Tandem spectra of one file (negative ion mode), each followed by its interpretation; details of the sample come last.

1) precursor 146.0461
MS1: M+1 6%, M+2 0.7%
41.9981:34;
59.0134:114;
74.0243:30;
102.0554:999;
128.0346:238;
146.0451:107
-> glutamic acid, C5H9NO4, [M-H]-, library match (level 2). SMILES NC(CCC(=O)O)C(=O)O No standard was run, so an isomer is possible. Belongs to Organic acids and derivatives > Carboxylic acids and derivatives. Retention time: 1.1 min. CE 35.
Fragment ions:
m/z 41.9981 CNO-
m/z 74.0243 C2H4NO2- glycinate
m/z 102.0554 C4H8NO2- loss of CO2
m/z 128.0346 C5H6NO3- loss of H2O
m/z 146.0451 precursor

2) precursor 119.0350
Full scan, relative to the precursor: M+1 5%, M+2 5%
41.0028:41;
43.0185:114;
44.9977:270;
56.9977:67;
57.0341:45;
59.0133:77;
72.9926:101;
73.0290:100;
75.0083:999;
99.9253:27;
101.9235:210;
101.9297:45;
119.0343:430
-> The ion is C4H7O4-. Class: Organooxygen compounds. Retention time: 1.4 min. CE 35.
Fragment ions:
m/z 41.0028 C2HO- loss of C2H6O3
m/z 43.0185 C2H3O- loss of C2H4O3
m/z 44.9977 CHO2- loss of C3H6O2
m/z 56.9977 C2HO2- loss of C2H6O2
m/z 57.0341 C3H5O- loss of CH2O3
m/z 59.0133 C2H3O2- loss of C2H4O2
m/z 72.9926 C2HO3- loss of C2H6O
m/z 73.0290 C3H5O2- loss of CH2O2
m/z 75.0083 C2H3O3- loss of C2H4O
m/z 119.0343 precursor

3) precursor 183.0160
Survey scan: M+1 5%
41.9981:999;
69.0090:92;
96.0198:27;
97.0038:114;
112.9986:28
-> Likely formula C5H4N4O4 ([M-H]-, ion C5H3N4O4-). Retention time: 1.5 min. CE 35.
Ranked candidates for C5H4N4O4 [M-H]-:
1,3,6,8-Tetraazaspiro[4.4]nonane-2,4,7,9-tetrone, O=C1NC(=O)C2(N1)NC(=O)NC2=O (0.24)
5-Hydroxyisourate, O=C1N=C(O)C2(O)NC(O)=NC2=N1 (0.18)
O=C1NC(=O)C23NC(=O)NC2(N1)O3 (0.08)
4-hydroxy-3,9-dihydropurine-2,6,8-trione, O=C1N=C2C(=O)NC(=O)NC2(O)N1 (0.03)
other (0.47)
Fragment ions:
m/z 41.9981 CNO-
m/z 69.0090 C2HN2O-
m/z 97.0038 C3HN2O2- loss of C2H2N2O2

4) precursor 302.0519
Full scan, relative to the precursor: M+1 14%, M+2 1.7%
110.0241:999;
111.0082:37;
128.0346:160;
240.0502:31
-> Likely formula C11H13NO9 ([M-H]-, ion C11H12NO9-). Class: Carboxylic acids and derivatives. Retention time: 1.8 min. CE 35.
Ranked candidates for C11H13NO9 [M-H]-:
O=C(O)CCC(C(=O)O)N1C(=O)CC(O)(CC(=O)O)C1=O (0.12)
O=C(O)C=C(CC(=O)NC(CCC(=O)O)C(=O)O)C(=O)O (in silico) (0.11)
other (0.77)
Fragment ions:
m/z 110.0241 C5H4NO2-
m/z 128.0346 C5H6NO3-

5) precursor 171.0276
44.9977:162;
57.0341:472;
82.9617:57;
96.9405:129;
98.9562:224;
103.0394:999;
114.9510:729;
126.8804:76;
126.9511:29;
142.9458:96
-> Likely formula C4H8O3 ([M-H+HCOONa]-, ion C5H8NaO5-). Another ion of the same compound would help confirm this. Retention time: 2.6 min. CE 35.
Fragment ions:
m/z 44.9977 CHO2-
m/z 57.0341 C3H5O-
m/z 103.0394 C4H7O3- loss of CHNaO2

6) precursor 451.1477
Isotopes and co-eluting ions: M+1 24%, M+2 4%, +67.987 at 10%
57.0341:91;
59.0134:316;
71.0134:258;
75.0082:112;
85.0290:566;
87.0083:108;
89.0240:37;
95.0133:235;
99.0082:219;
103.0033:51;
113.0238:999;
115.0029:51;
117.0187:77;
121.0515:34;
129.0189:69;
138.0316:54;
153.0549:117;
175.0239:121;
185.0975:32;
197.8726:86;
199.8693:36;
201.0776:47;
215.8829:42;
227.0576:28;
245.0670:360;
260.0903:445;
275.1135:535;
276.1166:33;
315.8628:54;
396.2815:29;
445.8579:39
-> Likely formula C19H24N4O9 ([M-H]-, ion C19H23N4O9-). Class: Organooxygen compounds. Retention time: 5.2 min. CE 35.
Ranked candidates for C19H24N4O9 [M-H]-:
COc1cc(Cc2cnc(N)nc2N)cc(OC)c1OC1OC(C(=O)O)C(O)C(O)C1O (in silico) (0.09)
COc1cc(Cc2cnc(N)nc2N)cc(OC2OC(C(=O)O)C(O)C(O)C2O)c1OC (in silico) (0.03)
other (0.88)
Fragment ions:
m/z 57.0341 C3H5O-
m/z 59.0134 C2H3O2-
m/z 71.0134 C3H3O2-
m/z 75.0082 C2H3O3-
m/z 85.0290 C4H5O2-
m/z 87.0083 C3H3O3-
m/z 95.0133 C5H3O2-
m/z 99.0082 C4H3O3-
m/z 103.0033 C3H3O4-
m/z 113.0238 C5H5O3-
m/z 115.0029 C4H3O4-
m/z 117.0187 C4H5O4-
m/z 129.0189 C5H5O4-
m/z 153.0549 C8H9O3-
m/z 175.0239 C6H7O6-
m/z 201.0776 C10H9N4O-
m/z 245.0670 C11H9N4O3-
m/z 260.0903 C12H12N4O3-•
m/z 275.1135 C13H15N4O3-

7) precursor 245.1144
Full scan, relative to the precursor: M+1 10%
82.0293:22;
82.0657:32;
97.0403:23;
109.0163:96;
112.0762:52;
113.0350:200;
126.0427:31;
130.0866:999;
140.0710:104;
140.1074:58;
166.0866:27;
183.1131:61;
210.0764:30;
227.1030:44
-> Likely formula C10H18N2O5 ([M-H]-, ion C10H17N2O5-). Retention time: 5.4 min. CE 35.
Ranked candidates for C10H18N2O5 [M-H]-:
aspartylleucine, CC(C)CC(NC(=O)C(N)CC(=O)O)C(=O)O (0.16)
Asp-Ile, CCC(C)C(NC(=O)C(N)CC(=O)O)C(=O)O (0.14)
other (0.70)
Fragment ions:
m/z 112.0762 C6H10NO-
m/z 113.0350 C4H5N2O2-
m/z 130.0866 C6H12NO2-
m/z 140.0710 C7H10NO2-
m/z 140.1074 C8H14NO-
m/z 183.1131 C9H15N2O2- loss of CH2O3
m/z 227.1030 C10H15N2O4- loss of H2O

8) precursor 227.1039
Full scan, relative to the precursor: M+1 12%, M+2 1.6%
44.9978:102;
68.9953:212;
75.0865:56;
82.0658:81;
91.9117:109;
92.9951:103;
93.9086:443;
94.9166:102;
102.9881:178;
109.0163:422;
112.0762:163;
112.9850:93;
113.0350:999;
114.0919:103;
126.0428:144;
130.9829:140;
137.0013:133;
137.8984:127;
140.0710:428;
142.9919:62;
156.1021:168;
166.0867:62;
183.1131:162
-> The ion is C10H15N2O4-. Another ion of the same compound would help confirm this. Retention time: 5.4 min. CE 35.
Fragment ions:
m/z 44.9978 CHO2-
m/z 82.0658 C5H8N-
m/z 109.0163 C5H3NO2-•
m/z 112.0762 C6H10NO-
m/z 113.0350 C4H5N2O2-
m/z 114.0919 C6H12NO-
m/z 126.0428 C5H6N2O2-•
m/z 140.0710 C7H10NO2- loss of C3H5NO2
m/z 156.1021 C8H14NO2- loss of C2HNO2
m/z 166.0867 C9H12NO2- loss of CH3NO2
m/z 183.1131 C9H15N2O2- loss of CO2

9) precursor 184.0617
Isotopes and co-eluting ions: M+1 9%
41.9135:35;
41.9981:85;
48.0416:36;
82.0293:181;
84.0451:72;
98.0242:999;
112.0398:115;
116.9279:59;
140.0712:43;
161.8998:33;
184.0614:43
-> Likely formula C8H11NO4 ([M-H]-, ion C8H10NO4-). Class: Carboxylic acids and derivatives. Retention time: 5.4 min. CE 35.
Ranked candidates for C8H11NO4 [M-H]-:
2-(2,5-dioxopyrrolidin-1-yl)butanoic acid, CCC(C(=O)O)N1C(=O)CCC1=O (0.42)
other (0.58)
Fragment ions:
m/z 41.9981 CNO-
m/z 82.0293 C4H4NO-
m/z 84.0451 C4H6NO-
m/z 98.0242 C4H4NO2- loss of C4H6O2
m/z 112.0398 C5H6NO2- loss of C3H4O2
m/z 140.0712 C7H10NO2- loss of CO2
m/z 184.0614 precursor

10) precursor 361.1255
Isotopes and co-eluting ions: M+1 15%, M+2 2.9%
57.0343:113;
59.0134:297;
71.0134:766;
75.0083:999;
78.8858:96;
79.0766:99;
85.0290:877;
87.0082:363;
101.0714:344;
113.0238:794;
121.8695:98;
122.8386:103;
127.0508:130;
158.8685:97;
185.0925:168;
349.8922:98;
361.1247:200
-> Tentative composition C14H21N2O9-. Retention time: 5.6 min. CE 35.
Fragment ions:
m/z 57.0343 C3H5O-
m/z 59.0134 C2H3O2-
m/z 71.0134 C3H3O2-
m/z 75.0083 C2H3O3-
m/z 85.0290 C4H5O2-
m/z 87.0082 C3H3O3-
m/z 101.0714 C4H9N2O-
m/z 113.0238 C5H5O3-
m/z 127.0508 C5H7N2O2-
m/z 185.0925 C8H13N2O3-
m/z 361.1247 precursor

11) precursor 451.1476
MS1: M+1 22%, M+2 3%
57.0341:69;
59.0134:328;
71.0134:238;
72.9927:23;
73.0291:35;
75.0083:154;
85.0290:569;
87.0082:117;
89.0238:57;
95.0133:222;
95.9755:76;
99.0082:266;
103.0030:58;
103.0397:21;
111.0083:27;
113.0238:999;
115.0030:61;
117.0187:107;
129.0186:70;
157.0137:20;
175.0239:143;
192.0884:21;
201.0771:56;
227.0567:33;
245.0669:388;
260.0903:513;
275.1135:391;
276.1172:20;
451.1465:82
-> Likely formula C19H24N4O9 ([M-H]-, ion C19H23N4O9-). Retention time: 5.6 min. CE 35.
Ranked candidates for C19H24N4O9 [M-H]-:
COc1cc(Cc2cnc(N)nc2N)cc(OC)c1OC1OC(C(=O)O)C(O)C(O)C1O (in silico) (0.09)
COc1cc(Cc2cnc(N)nc2N)cc(OC2OC(C(=O)O)C(O)C(O)C2O)c1OC (in silico) (0.03)
other (0.88)
Fragment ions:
m/z 57.0341 C3H5O-
m/z 59.0134 C2H3O2-
m/z 71.0134 C3H3O2-
m/z 75.0083 C2H3O3-
m/z 85.0290 C4H5O2-
m/z 87.0082 C3H3O3-
m/z 89.0238 C3H5O3-
m/z 95.0133 C5H3O2-
m/z 99.0082 C4H3O3-
m/z 103.0030 C3H3O4-
m/z 113.0238 C5H5O3-
m/z 115.0030 C4H3O4-
m/z 117.0187 C4H5O4-
m/z 129.0186 C5H5O4-
m/z 175.0239 C6H7O6-
m/z 201.0771 C10H9N4O-
m/z 245.0669 C11H9N4O3-
m/z 260.0903 C12H12N4O3-•
m/z 275.1135 C13H15N4O3-
m/z 451.1465 precursor

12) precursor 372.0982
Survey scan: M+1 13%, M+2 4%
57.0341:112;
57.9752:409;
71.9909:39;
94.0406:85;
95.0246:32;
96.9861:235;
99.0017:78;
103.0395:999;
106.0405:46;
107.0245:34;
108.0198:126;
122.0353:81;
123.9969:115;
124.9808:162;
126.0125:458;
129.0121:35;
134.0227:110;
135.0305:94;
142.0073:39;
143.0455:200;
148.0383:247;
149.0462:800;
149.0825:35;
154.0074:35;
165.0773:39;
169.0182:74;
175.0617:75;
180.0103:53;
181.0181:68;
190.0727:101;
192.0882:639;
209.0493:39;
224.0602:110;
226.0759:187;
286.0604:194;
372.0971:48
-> The ion is C13H18N5O6S-. Class: Carboxylic acids and derivatives. Retention time: 5.8 min. CE 35.
Fragment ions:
m/z 57.0341 C3H5O-
m/z 57.9752 CNS-
m/z 94.0406 C4H4N3-
m/z 96.9861 C3HN2S-
m/z 99.0017 C3H3N2S-
m/z 103.0395 C4H7O3-
m/z 106.0405 C5H4N3-
m/z 108.0198 C4H2N3O-
m/z 122.0353 C5H4N3O-
m/z 123.9969 C4H2N3S-
m/z 124.9808 C4HN2OS-
m/z 126.0125 C4H4N3S-
m/z 135.0305 C5H3N4O-
m/z 143.0455 C5H7N2O3-
m/z 148.0383 C6H4N4O-•
m/z 149.0462 C6H5N4O-
m/z 169.0182 C5H5N4OS-
m/z 175.0617 C8H7N4O-
m/z 181.0181 C6H5N4OS-
m/z 190.0727 C8H8N5O-
m/z 192.0882 C8H10N5O-
m/z 224.0602 C8H10N5OS-
m/z 226.0759 C8H12N5OS-
m/z 286.0604 C9H12N5O4S- loss of C4H6O2
m/z 372.0971 precursor

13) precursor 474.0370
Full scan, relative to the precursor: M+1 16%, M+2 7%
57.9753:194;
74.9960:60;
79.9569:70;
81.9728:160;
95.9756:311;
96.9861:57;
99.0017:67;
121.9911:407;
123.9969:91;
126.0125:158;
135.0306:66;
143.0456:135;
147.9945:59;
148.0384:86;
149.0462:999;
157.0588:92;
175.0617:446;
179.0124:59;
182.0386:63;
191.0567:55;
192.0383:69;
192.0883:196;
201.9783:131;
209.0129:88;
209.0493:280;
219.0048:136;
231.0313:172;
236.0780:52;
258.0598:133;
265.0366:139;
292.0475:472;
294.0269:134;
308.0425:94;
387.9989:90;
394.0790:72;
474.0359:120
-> Likely formula C13H19N5O9S2 ([M+Na-2H]-, ion C13H17N5NaO9S2-). Another ion of the same compound would help confirm this. Retention time: 5.8 min. CE 35.
Fragment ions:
m/z 57.9753 CNS-
m/z 74.9960 C2N2Na-
m/z 81.9728 CHNNaS-
m/z 96.9861 C3HN2S-
m/z 99.0017 C3H3N2S-
m/z 121.9911 C2H4NO3S-
m/z 126.0125 C4H4N3S-
m/z 143.0456 C5H7N2O3-
m/z 147.9945 C4H3N3NaS-
m/z 157.0588 C4H10N2NaO3-
m/z 182.0386 C7H8N3OS-
m/z 192.0383 C6H7N3NaO3-
m/z 192.0883 C8H10N5O-
m/z 387.9989 C9H11N5NaO7S2- loss of C4H6O2
m/z 394.0790 C13H17N5NaO6S- loss of SO3
m/z 474.0359 precursor

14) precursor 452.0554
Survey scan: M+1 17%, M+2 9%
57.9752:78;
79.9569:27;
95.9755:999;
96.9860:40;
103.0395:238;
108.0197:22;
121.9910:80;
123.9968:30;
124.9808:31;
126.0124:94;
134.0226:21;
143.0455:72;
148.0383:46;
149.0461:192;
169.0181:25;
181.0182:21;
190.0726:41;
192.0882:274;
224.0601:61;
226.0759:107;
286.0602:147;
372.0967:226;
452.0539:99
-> Likely formula C13H19N5O9S2 ([M-H]-, ion C13H18N5O9S2-). Class: Carboxylic acids and derivatives. Retention time: 5.8 min. CE 35.
Ranked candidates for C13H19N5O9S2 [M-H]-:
SQ 26, CC(NS(=O)(=O)O)C(NC(=O)C(=NOC(C)(C)C(=O)O)c1csc(N)n1)C(=O)O (0.47)
other (0.53)
Fragment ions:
m/z 57.9752 CNS-
m/z 96.9860 C3HN2S-
m/z 103.0395 C4H7O3-
m/z 121.9910 C2H4NO3S-
m/z 126.0124 C4H4N3S-
m/z 143.0455 C5H7N2O3-
m/z 224.0601 C8H10N5OS-
m/z 226.0759 C8H12N5OS-
m/z 286.0602 C9H12N5O4S-
m/z 372.0967 C13H18N5O6S- loss of SO3
m/z 452.0539 precursor

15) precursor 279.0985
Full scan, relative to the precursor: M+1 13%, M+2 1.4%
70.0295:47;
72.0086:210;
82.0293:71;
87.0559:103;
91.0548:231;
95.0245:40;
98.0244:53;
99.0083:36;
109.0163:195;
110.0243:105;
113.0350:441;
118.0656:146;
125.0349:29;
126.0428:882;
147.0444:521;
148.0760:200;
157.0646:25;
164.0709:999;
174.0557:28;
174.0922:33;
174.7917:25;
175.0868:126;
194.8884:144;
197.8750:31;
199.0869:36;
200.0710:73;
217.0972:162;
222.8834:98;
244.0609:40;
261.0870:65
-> Putatively Asp-Phe (C13H16N2O5, [M-H]-): NC(CC(=O)O)C(=O)NC(Cc1ccccc1)C(=O)O. (Organic acids and derivatives > Carboxylic acids and derivatives). Retention time: 5.8 min. CE 35.
Fragment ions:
m/z 72.0086 C2H2NO2-
m/z 82.0293 C4H4NO-
m/z 87.0559 C3H7N2O-
m/z 91.0548 C7H7- (piece *Cc1ccccc1)
m/z 95.0245 C4H3N2O-
m/z 98.0244 C4H4NO2-
m/z 99.0083 C4H3O3-
m/z 109.0163 C5H3NO2-•
m/z 110.0243 C5H4NO2-
m/z 113.0350 C4H5N2O2-
m/z 118.0656 C8H8N-
m/z 125.0349 C5H5N2O2-
m/z 126.0428 C5H6N2O2-•
m/z 147.0444 C9H7O2- (piece *C(Cc1ccccc1)C(=O)O)
m/z 148.0760 C9H10NO-
m/z 157.0646 C11H9O-
m/z 164.0709 C9H10NO2- (piece *NC(Cc1ccccc1)C(=O)O)
m/z 174.0557 C10H8NO2-
m/z 174.0922 C11H12NO-
m/z 175.0868 C10H11N2O-
m/z 199.0869 C12H11N2O- loss of CH4O4
m/z 200.0710 C12H10NO2- loss of CH5NO3
m/z 217.0972 C12H13N2O2- loss of CH2O3
m/z 244.0609 C13H10NO4- loss of H2O + NH3
m/z 261.0870 C13H13N2O4- loss of H2O

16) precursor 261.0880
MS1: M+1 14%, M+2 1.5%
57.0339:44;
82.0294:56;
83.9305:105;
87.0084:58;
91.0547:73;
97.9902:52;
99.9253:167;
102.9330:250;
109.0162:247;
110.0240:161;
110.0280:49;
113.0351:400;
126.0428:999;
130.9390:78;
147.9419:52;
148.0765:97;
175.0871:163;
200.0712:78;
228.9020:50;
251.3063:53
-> Likely formula C13H14N2O4 ([M-H]-, ion C13H13N2O4-). Class: Carboxylic acids and derivatives. Retention time: 5.9 min. CE 35.
Ranked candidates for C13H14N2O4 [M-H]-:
O=C(O)CC1NC(=O)C(Cc2ccccc2)NC1=O (0.31)
2-(3-amino-2,5-dioxopyrrolidin-1-yl)-3-phenylpropanoic acid, NC1CC(=O)N(C(Cc2ccccc2)C(=O)O)C1=O (0.12)
other (0.57)
Fragment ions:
m/z 57.0339 C3H5O-
m/z 82.0294 C4H4NO-
m/z 87.0084 C3H3O3-
m/z 91.0547 C7H7-
m/z 109.0162 C5H3NO2-•
m/z 110.0240 C5H4NO2-
m/z 113.0351 C4H5N2O2-
m/z 126.0428 C5H6N2O2-•
m/z 148.0765 C9H10NO-
m/z 175.0871 C10H11N2O- loss of C3H2O3
m/z 200.0712 C12H10NO2- loss of CH3NO2

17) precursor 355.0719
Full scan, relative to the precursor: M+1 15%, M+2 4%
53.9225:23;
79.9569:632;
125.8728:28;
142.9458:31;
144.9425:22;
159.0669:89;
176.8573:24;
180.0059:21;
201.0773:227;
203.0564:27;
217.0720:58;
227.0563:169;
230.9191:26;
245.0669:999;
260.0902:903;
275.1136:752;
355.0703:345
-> Likely formula C13H16N4O6S ([M-H]-, ion C13H15N4O6S-). Class: Organic sulfuric acids and derivatives. Retention time: 5.9 min. CE 35.
Fragment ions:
m/z 159.0669 C8H7N4-
m/z 201.0773 C10H9N4O-
m/z 217.0720 C10H9N4O2-
m/z 227.0563 C11H7N4O2-
m/z 245.0669 C11H9N4O3-
m/z 260.0902 C12H12N4O3-•
m/z 275.1136 C13H15N4O3- loss of SO3
m/z 355.0703 precursor

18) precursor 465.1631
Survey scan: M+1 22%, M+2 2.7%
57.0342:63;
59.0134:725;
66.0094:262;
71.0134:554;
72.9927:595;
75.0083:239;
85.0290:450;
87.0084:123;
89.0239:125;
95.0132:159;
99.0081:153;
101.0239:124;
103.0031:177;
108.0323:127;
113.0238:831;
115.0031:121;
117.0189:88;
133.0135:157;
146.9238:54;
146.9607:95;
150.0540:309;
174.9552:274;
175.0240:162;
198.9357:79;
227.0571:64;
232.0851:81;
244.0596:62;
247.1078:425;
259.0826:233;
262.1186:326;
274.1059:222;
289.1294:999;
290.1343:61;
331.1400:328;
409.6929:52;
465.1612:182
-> Likely formula C20H26N4O9 ([M-H]-, ion C20H25N4O9-). Class: Organooxygen compounds. Retention time: 6.0 min. CE 35.
Fragment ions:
m/z 57.0342 C3H5O-
m/z 59.0134 C2H3O2-
m/z 71.0134 C3H3O2-
m/z 72.9927 C2HO3-
m/z 75.0083 C2H3O3-
m/z 85.0290 C4H5O2-
m/z 87.0084 C3H3O3-
m/z 89.0239 C3H5O3-
m/z 95.0132 C5H3O2-
m/z 99.0081 C4H3O3-
m/z 101.0239 C4H5O3-
m/z 103.0031 C3H3O4-
m/z 108.0323 C5H4N2O-•
m/z 113.0238 C5H5O3-
m/z 115.0031 C4H3O4-
m/z 117.0189 C4H5O4-
m/z 133.0135 C4H5O5-
m/z 150.0540 C6H6N4O-•
m/z 175.0240 C6H7O6-
m/z 227.0571 C11H7N4O2-
m/z 244.0596 C13H10NO4-
m/z 247.1078 C13H15N2O3-
m/z 259.0826 C12H11N4O3-
m/z 262.1186 C13H16N3O3-
m/z 274.1059 C13H14N4O3-•
m/z 289.1294 C14H17N4O3-
m/z 331.1400 C16H19N4O4-
m/z 465.1612 precursor

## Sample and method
Organism: Homo sapiens
Mass spectrometer: Thermo Orbitrap Fusion Lumos Tribrid
Clinical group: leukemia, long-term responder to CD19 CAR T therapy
Treatment: CD19 CAR T cell therapy
Method: reversed-phase negative
Material: bone marrow serum
Time: day 28 after CAR T infusion
Sample metadata: outcome: Long-term responders
Dataset: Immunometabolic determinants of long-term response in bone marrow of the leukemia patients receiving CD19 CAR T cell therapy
